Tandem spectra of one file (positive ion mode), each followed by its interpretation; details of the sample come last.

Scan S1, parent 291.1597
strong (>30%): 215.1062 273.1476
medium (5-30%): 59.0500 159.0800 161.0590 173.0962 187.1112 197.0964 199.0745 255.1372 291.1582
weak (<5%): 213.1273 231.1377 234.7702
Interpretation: Peaks explained: 273.1476 C17H21O3+, 215.1062 C14H15O2+, 197.0964 C14H13O+. Level 3: related to the [M+H]+ ion of 8,9-epoxy-14-oxo-germacra-1,10E,4,5Z,7,11-trienolide, C=C1C(=O)OC2C=C(C)CCC=C(C=O)C3OC3C12, with +C2H6 (+30.0470 Da). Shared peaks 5, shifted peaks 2. That gives C17H22O4 ([M+H]+). The scaffold is a hypothesis. RT = 2781 s

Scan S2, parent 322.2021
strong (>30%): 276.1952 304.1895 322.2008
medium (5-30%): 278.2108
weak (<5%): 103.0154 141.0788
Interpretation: Fragment formulas: 304.1895 C18H26NO3+, 278.2108 C17H28NO2+, 276.1952 C17H26NO2+. Composition C18H28NO4+; not identified further. RT = 2783 s

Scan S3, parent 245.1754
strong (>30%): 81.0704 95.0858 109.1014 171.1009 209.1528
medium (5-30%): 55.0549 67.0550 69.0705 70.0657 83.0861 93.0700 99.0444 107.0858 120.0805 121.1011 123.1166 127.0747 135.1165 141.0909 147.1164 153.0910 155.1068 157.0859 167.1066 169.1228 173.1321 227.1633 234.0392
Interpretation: Assigned ions: 209.1528 C13H21O2+, 171.1009 C9H15O3+, 141.0909 C8H13O2+, 109.1014 C8H13+, 95.0858 C7H11+, 81.0704 C6H9+. Ion C13H25O4+, likely [M+H]+ of C13H24O4; structure open. RT = 2783 s

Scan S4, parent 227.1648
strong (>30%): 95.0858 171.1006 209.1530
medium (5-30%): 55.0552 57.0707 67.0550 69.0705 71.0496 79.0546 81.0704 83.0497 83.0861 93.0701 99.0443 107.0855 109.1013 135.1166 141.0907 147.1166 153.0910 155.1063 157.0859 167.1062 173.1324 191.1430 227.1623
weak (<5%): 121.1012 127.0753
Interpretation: Fragment formulas: 209.1530 C13H21O2+, 171.1006 C9H15O3+, 95.0858 C7H11+. Composition C13H23O3+; not identified further. RT = 2783 s

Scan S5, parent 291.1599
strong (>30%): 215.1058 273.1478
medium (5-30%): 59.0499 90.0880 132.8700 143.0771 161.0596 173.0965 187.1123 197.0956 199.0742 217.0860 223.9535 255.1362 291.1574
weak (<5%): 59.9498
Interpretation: Peaks explained: 273.1478 C17H21O3+, 215.1058 C14H15O2+, 197.0956 C14H13O+, 161.0596 C10H9O2+. Ion C17H23O4+, likely [M+H]+ of C17H22O4; structure open. RT = 2783 s

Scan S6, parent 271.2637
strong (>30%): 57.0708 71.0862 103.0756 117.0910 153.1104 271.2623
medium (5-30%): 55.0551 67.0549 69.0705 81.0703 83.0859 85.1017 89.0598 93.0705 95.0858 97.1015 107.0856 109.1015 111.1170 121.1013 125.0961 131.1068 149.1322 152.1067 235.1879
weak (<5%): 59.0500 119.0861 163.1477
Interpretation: Ion C17H35O2+, likely [M+H]+ of C17H34O2; structure open. Likely class: Fatty Acyls. RT = 2784 s.
Structure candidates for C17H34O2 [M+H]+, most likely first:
  37% Methyl hexadecanoate, CCCCCCCCCCCCCCCC(=O)OC
  63% other

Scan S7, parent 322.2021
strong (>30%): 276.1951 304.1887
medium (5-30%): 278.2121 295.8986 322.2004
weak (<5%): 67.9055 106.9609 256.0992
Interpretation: Peaks explained: 304.1887 C18H26NO3+, 278.2121 C17H28NO2+, 276.1951 C17H26NO2+. Composition C18H28NO4+; not identified further. RT = 2784 s

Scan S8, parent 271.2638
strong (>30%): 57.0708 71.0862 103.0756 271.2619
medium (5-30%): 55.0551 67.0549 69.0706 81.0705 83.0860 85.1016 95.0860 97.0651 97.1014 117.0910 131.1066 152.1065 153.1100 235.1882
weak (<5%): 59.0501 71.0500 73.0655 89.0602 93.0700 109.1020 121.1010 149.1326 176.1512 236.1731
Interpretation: Main product ions: 117.0910 C6H13O2+, 103.0756 C5H11O2+, 71.0862 C5H11+, 57.0708 C4H9+. Ion C17H35O2+, likely [M+H]+ of C17H34O2; structure open. Likely class: Fatty Acyls. RT = 2785 s.
Structure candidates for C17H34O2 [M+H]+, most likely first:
  38% Methyl hexadecanoate, CCCCCCCCCCCCCCCC(=O)OC
  62% other

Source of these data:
Organism or sample type: Streptomyces coelicolor
MS platform: Diones UltiMate 3000
Preparation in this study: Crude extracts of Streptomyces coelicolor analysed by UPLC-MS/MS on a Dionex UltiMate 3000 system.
Data set: Streptomyces data August 2019
Keywords: Streptomyces
